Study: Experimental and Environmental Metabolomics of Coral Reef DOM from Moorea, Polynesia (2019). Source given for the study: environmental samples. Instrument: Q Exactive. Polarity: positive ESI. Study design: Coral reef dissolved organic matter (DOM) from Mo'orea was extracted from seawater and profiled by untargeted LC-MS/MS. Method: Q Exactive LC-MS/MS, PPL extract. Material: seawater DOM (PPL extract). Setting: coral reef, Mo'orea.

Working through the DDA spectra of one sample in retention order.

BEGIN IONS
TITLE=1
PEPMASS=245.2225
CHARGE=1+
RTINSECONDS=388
81.0701 32 C6H9+
85.0649 32 C5H9O+
95.0856 32 C7H11+
119.0856 16 C9H11+
121.1013 23
147.1169 33
165.1275 30
183.1381 34
200.1646 100 C11H22NO2+ (loss of C2H7N)
201.1486 21
END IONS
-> Composition C13H29N2O2+; not identified further. This ion alone may not settle the call.

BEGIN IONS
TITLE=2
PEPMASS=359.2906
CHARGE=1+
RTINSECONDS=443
97.1013 5 C7H13+
107.0856 13 C8H11+
109.1012 17 C8H13+
119.0856 3
125.0962 26 C8H13O+
137.0962 3
143.1068 100 C8H15O2+
155.1067 24 C9H15O2+
172.1333 71 C9H18NO2+
173.1174 30 C9H17O3+
END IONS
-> Level 4: C19H38N2O4 | [M+H]+.

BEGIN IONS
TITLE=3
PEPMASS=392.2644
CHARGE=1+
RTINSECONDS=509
89.0597 29 C4H9O2+
105.0699 10 C8H9+
123.0804 16 C8H11O+
125.0597 31 C7H9O2+
133.0648 19 C9H9O+
133.0858 17 C6H13O3+
151.0755 96 C9H11O2+
151.0954 23
169.0859 81 C9H13O3+
207.1591 100 C10H23O4+
END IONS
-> Likely formula C19H34O7 ([M+NH4]+, ion C19H38NO7+).

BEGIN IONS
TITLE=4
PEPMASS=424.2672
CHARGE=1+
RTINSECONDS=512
85.0651 2
95.0856 3
97.0650 2
101.0598 93 C5H9O2+
107.0852 2
115.0754 5 C6H11O2+
169.1223 2
207.1593 2
392.2409 100 C20H35NNaO5+ (loss of CH4O)
424.2679 46 precursor
END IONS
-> Likely formula C21H39NO6 ([M+Na]+, ion C21H39NNaO6+).

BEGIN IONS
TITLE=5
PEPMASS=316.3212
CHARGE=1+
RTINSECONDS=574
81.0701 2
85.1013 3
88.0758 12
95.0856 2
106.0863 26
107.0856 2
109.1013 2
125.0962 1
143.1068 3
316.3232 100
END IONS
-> No annotation.

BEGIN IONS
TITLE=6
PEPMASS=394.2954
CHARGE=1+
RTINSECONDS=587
93.0700 85 C7H9+
107.0856 25 C8H11+
111.0806 41 C7H11O+
133.1013 91 C10H13+
149.0962 24 C10H13O+
151.1119 54 C10H15O+
167.1068 29 C10H15O2+
168.1384 25 C10H18NO+
226.1803 100 C13H24NO2+
376.3010 21
END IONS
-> Composition C23H40NO4+; not identified further. Class: Fatty Acyls.

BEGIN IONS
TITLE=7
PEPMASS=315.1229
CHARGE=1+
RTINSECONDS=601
81.0701 14 C6H9+
95.0856 15 C7H11+
101.0598 13 C5H9O2+
105.0336 20 C7H5O+
111.0441 29 C6H7O2+
115.0754 8 C6H11O2+
129.0546 21 C6H9O3+
143.0704 6 C7H11O3+
147.0653 6 C6H11O4+
149.0598 100 C9H9O2+
END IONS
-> Likely formula C18H18O5 ([M+H]+, ion C18H19O5+).
Possible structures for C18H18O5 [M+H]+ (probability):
- Diethylene glycol dibenzoate, O=C(OCCOCCOC(=O)c1ccccc1)c1ccccc1: 0.21
- other: 0.79

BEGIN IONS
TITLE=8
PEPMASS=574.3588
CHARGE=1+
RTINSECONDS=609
83.0857 5 C6H11+
89.0598 6 C4H9O2+
101.0962 15 C6H13O+
105.0336 9 C7H5O+
117.0910 3
149.0599 100 C9H9O2+
185.1172 4
189.1486 19 C10H21O3+
329.2326 3
333.1701 6
END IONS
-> Likely formula C29H48O10 ([M+NH4]+, ion C29H52NO10+).
